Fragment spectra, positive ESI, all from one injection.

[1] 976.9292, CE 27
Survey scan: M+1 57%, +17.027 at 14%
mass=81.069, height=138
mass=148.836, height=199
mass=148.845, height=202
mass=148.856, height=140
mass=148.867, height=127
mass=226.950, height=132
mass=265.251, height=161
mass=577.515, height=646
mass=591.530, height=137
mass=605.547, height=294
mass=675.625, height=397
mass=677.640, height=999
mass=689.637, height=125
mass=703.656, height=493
Likely formula C62H118O6 ([M+NH4]+, ion C62H122NO6+). Likely class: Glycerolipids. Confidence 0.93. RT 17.0 min.
Peak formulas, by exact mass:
81.069 = C6H9+
265.251 = C18H33O+
577.515 = C37H69O4+
591.530 = C38H71O4+
605.547 = C39H73O4+
675.625 = C44H83O4+
677.640 = C44H85O4+
689.637 = C45H85O4+
703.656 = C46H87O4+

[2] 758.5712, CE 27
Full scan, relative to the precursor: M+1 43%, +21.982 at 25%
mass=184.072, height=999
[M+H]+ of PC 34:2, C42H80NO8P. Confidence 0.99. RT 17.0 min.
Peak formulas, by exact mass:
184.072 = C5H15NO4P+

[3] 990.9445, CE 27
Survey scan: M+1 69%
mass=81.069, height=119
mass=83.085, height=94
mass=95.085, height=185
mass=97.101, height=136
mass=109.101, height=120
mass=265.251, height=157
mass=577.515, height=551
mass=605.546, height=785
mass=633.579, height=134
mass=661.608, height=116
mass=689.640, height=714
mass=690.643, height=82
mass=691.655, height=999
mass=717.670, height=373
Ion formula probably C63H124NO6+. RT 17.0 min.
Peak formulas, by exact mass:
81.069 = C6H9+
83.085 = C6H11+
95.085 = C7H11+
97.101 = C7H13+
109.101 = C8H13+
265.251 = C18H33O+
577.515 = C37H69O4+
605.546 = C39H73O4+
633.579 = C41H77O4+
661.608 = C43H81O4+
689.640 = C45H85O4+
691.655 = C45H87O4+
717.670 = C47H89O4+

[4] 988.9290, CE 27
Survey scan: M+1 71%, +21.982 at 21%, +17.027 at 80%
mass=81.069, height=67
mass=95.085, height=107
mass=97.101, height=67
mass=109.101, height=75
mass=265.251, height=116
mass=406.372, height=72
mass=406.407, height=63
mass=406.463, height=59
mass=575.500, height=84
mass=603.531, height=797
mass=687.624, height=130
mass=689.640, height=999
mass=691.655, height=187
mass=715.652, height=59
Ion formula probably C63H122NO6+. RT 17.0 min.
Peak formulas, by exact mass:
81.069 = C6H9+
95.085 = C7H11+
97.101 = C7H13+
109.101 = C8H13+
265.251 = C18H33O+
575.500 = C37H67O4+
603.531 = C39H71O4+
687.624 = C45H83O4+
689.640 = C45H85O4+
691.655 = C45H87O4+
715.652 = C47H87O4+

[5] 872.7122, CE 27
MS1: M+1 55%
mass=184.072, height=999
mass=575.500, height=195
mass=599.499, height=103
Likely formula C50H98NO8P ([M+H]+, ion C50H99NO8P+). Likely class: Glycerophospholipids. Confidence 0.97. RT 17.0 min.
Peak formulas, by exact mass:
184.072 = C5H15NO4P+
575.500 = C37H67O4+

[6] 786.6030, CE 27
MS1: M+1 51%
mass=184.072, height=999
Ion formula C44H85NO8P+; adduct and structure open. Likely class: Glycerophospholipids. Confidence 1.00. RT 17.0 min.
Peak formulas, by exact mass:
184.072 = C5H15NO4P+

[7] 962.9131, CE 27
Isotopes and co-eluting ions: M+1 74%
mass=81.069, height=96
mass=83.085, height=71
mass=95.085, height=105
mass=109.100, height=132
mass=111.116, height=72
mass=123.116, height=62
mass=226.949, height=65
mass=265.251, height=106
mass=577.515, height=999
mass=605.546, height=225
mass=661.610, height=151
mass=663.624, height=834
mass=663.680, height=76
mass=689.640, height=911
Ion formula probably C61H120NO6+. RT 17.0 min.
Peak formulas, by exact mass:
81.069 = C6H9+
83.085 = C6H11+
95.085 = C7H11+
109.100 = C8H13+
111.116 = C8H15+
123.116 = C9H15+
265.251 = C18H33O+
577.515 = C37H69O4+
605.546 = C39H73O4+
661.610 = C43H81O4+
663.624 = C43H83O4+
689.640 = C45H85O4+

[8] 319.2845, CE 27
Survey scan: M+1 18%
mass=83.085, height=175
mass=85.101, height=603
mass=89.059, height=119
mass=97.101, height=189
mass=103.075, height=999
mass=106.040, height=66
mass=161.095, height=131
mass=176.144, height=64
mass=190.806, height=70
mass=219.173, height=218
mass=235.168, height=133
Likely formula C18H38O4 ([M+H]+, ion C18H39O4+). Likely class: Organooxygen compounds. Confidence 0.93. RT 17.0 min.
Possible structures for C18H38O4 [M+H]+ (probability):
11% 1-[2-[2-(2-methoxyethoxy)ethoxy]ethoxy]undecane, CCCCCCCCCCCOCCOCCOCCOC
89% something else
Peak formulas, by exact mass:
83.085 = C6H11+
85.101 = C6H13+
97.101 = C7H13+
103.075 = C5H11O2+

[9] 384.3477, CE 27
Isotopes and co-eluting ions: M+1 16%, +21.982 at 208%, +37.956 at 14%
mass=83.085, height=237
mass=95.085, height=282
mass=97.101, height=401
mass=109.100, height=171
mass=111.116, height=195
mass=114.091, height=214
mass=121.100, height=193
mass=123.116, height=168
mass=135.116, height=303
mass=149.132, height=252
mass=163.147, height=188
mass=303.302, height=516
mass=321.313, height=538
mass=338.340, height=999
Likely formula C23H45NO3 ([M+H]+, ion C23H46NO3+). Confidence 0.96. RT 17.0 min.
Possible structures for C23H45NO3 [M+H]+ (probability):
14% 23-amino-23-oxotricosanoic acid, NC(=O)CCCCCCCCCCCCCCCCCCCCCC(=O)O
86% something else
Peak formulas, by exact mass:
83.085 = C6H11+
95.085 = C7H11+
97.101 = C7H13+
109.100 = C8H13+
111.116 = C8H15+
114.091 = C6H12NO+
121.100 = C9H13+
123.116 = C9H15+
135.116 = C10H15+
149.132 = C11H17+
163.147 = C12H19+
303.302 = C22H39+
321.313 = C22H41O+
338.340 = C22H44NO+

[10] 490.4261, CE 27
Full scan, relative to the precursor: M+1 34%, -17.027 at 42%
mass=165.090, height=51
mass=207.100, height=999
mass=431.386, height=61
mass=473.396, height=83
alpha-TOCHOPHERYL ACETATE, CC(=O)Oc1c(C)c(C)c2c(c1C)CCC(C)(CCCC(C)CCCC(C)CCCC(C)C)O2 or a close isomer (C31H52O3, [M+NH4]+). Likely class: Prenol lipids. Confidence 1.00. RT 17.0 min.
Possible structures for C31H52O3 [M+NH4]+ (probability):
39% alpha-TOCHOPHERYL ACETATE, CC(=O)Oc1c(C)c(C)c2c(c1C)CCC(C)(CCCC(C)CCCC(C)CCCC(C)C)O2
5% CCCCCCCCCCCCCCCCC1(C)CCc2c(C)c(OC(C)=O)c(C)c(C)c2O1
4% CC(=O)Oc1c(C)c(C)c2c(c1C)CCC(C)(CCCCC(C)CCCC(C)CCC(C)C)O2
3% CCC(C)CCCC(C)CCCC(C)CCC1(C)CCc2c(C)c(OC(C)=O)c(C)c(C)c2O1
3% CCC(CCCC(C)CCCC(C)C)CCC1(C)CCc2c(C)c(OC(C)=O)c(C)c(C)c2O1
46% something else
Peak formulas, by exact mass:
165.090 = C10H13O2+
207.100 = C12H15O3+
431.386 = C29H51O2+
473.396 = C31H53O3+

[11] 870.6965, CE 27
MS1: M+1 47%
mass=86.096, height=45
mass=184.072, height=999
Likely formula C50H96NO8P ([M+H]+, ion C50H97NO8P+). Likely class: Glycerophospholipids. Confidence 0.96. RT 17.1 min.
Peak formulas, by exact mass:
86.096 = C5H12N+
184.072 = C5H15NO4P+

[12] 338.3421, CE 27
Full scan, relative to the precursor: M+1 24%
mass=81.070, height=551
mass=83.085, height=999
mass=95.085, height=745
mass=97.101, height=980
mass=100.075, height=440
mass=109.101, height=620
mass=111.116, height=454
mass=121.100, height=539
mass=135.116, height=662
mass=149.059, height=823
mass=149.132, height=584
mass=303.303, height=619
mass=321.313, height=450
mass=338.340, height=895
Likely formula C22H43NO ([M+H]+, ion C22H44NO+). Likely class: Fatty Acyls. Confidence 0.92. RT 17.1 min.
Peak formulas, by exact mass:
81.070 = C6H9+
83.085 = C6H11+
95.085 = C7H11+
97.101 = C7H13+
100.075 = C5H10NO+
109.101 = C8H13+
111.116 = C8H15+
121.100 = C9H13+
135.116 = C10H15+
149.132 = C11H17+
303.303 = C22H39+
321.313 = C22H41O+
338.340 = C22H44NO+ precursor

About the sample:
Source: Helicoverpa armigera
Instrument: Thermo Fusion Tribrid Orbitrap
Material: whole larvae
Method: positive mode
Time: mid response (12-24 h)
Treatment: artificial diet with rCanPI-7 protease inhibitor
Medium: artificial diet
Run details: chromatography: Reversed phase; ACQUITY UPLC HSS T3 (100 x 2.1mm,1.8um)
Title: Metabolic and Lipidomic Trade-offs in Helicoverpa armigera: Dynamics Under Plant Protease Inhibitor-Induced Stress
